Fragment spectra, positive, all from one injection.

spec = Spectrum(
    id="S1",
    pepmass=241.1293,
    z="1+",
    peaks=[(134.072, 100, "C7H8N3+ (loss of C3H9NO3)"), (209.104, 13, "C9H13N4O2+ (loss of CH4O)"), (217.952, 12), (84.960, 11), (235.963, 9), (92.049, 7, "C6H6N+ (loss of C4H11N3O3)"), (122.071, 4, "C6H8N3+ (loss of C4H9NO3)"), (177.077, 3)]
)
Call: Ion C10H17N4O3+, likely [M+H]+ of C10H16N4O3; structure open. (p = 0.95).

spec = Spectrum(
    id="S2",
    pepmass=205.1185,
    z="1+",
    peaks=[(98.060, 100, "C5H8NO+ (loss of C3H9NO3)"), (141.066, 59, "C6H9N2O2+ (loss of C2H8O2)"), (173.092, 47, "C7H13N2O3+ (loss of CH4O)"), (90.977, 29), (88.039, 25, "C3H6NO2+ (loss of C5H11NO2)"), (130.087, 23, "C6H12NO2+ (loss of C2H5NO2)"), (181.978, 11), (159.076, 9, "C6H11N2O3+ (loss of C2H6O)"), (102.022, 7), (199.989, 6), (100.024, 3)]
)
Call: Ion C8H17N2O4+, likely [M+H]+ of C8H16N2O4; structure open. Class: Carboxylic acids and derivatives. (p = 0.98).
Possible structures for C8H16N2O4 [M+H]+ (probability): methyl N-[4-(methoxycarbonylamino)butyl]carbamate, COC(=O)NCCCCNC(=O)OC (in silico): 0.20 | none of these: 0.80

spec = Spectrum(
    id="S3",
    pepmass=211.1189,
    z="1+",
    peaks=[(136.087, 100, "C7H10N3+ (loss of C2H5NO2)"), (110.071, 24, "C5H8N3+ (loss of C4H7NO2)"), (179.093, 21, "C8H11N4O+ (loss of CH4O)"), (211.119, 16, "precursor"), (124.087, 15, "C6H10N3+ (loss of C3H5NO2)"), (94.065, 13, "C6H8N+ (loss of C3H7N3O2)"), (169.097, 5, "C8H13N2O2+ (loss of CH2N2)"), (137.071, 3), (119.060, 2)]
)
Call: The ion is C9H15N4O2+. (p = 0.99).

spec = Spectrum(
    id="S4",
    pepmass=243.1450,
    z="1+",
    peaks=[(136.087, 100, "C7H10N3+ (loss of C3H9NO3)"), (211.119, 59, "C9H15N4O2+ (loss of CH4O)"), (110.071, 18, "C5H8N3+ (loss of C5H11NO3)"), (124.087, 11, "C6H10N3+ (loss of C4H9NO3)"), (94.065, 6, "C6H8N+ (loss of C4H11N3O3)"), (169.097, 5, "C8H13N2O2+ (loss of C2H6N2O)"), (179.093, 4, "C8H11N4O+ (loss of C2H8O2)"), (243.145, 4, "precursor")]
)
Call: Ion C10H19N4O3+, likely [M+H]+ of C10H18N4O3; structure open. Class: Azoles. (p = 0.94).

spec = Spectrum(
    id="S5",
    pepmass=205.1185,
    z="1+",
    peaks=[(98.060, 100, "C5H8NO+ (loss of C3H9NO3)"), (141.066, 59, "C6H9N2O2+ (loss of C2H8O2)"), (173.092, 45, "C7H13N2O3+ (loss of CH4O)"), (88.039, 27, "C3H6NO2+ (loss of C5H11NO2)"), (130.087, 24, "C6H12NO2+ (loss of C2H5NO2)"), (159.076, 8, "C6H11N2O3+ (loss of C2H6O)"), (90.977, 3)]
)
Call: The ion is C8H17N2O4+. Class: Carboxylic acids and derivatives. (p = 1.00).

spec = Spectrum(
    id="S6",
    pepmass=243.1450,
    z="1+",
    peaks=[(136.087, 100, "C7H10N3+ (loss of C3H9NO3)"), (211.119, 67, "C9H15N4O2+ (loss of CH4O)"), (110.071, 17, "C5H8N3+ (loss of C5H11NO3)"), (179.093, 13, "C8H11N4O+ (loss of C2H8O2)"), (124.087, 11, "C6H10N3+ (loss of C4H9NO3)"), (94.065, 6, "C6H8N+ (loss of C4H11N3O3)"), (169.097, 5, "C8H13N2O2+ (loss of C2H6N2O)"), (243.145, 4, "precursor")]
)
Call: Ion C10H19N4O3+, likely [M+H]+ of C10H18N4O3; structure open. Class: Azoles. (p = 0.94).

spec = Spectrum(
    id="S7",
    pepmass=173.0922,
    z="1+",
    peaks=[(98.060, 100, "C5H8NO+ (loss of C2H5NO2)"), (88.039, 55, "C3H6NO2+ (loss of C4H7NO)"), (130.087, 14, "C6H12NO2+ (loss of HNCO)"), (141.066, 7, "C6H9N2O2+ (loss of CH4O)")]
)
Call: The ion is C7H13N2O3+. May be an in-source fragment. (p = 1.00).

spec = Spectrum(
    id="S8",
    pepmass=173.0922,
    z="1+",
    peaks=[(98.060, 100, "C5H8NO+ (loss of C2H5NO2)"), (88.039, 54, "C3H6NO2+ (loss of C4H7NO)"), (130.087, 13, "C6H12NO2+ (loss of HNCO)"), (141.066, 7, "C6H9N2O2+ (loss of CH4O)")]
)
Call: The ion is C7H13N2O3+. May be an in-source fragment. (p = 1.00).

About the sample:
Instrument: Q Exactive
Preparation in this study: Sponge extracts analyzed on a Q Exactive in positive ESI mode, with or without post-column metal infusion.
This injection: material: sponge extract; method: positive mode, V/Ca/Mg infusion
Data set: 06102022 QE pos-mode
Repository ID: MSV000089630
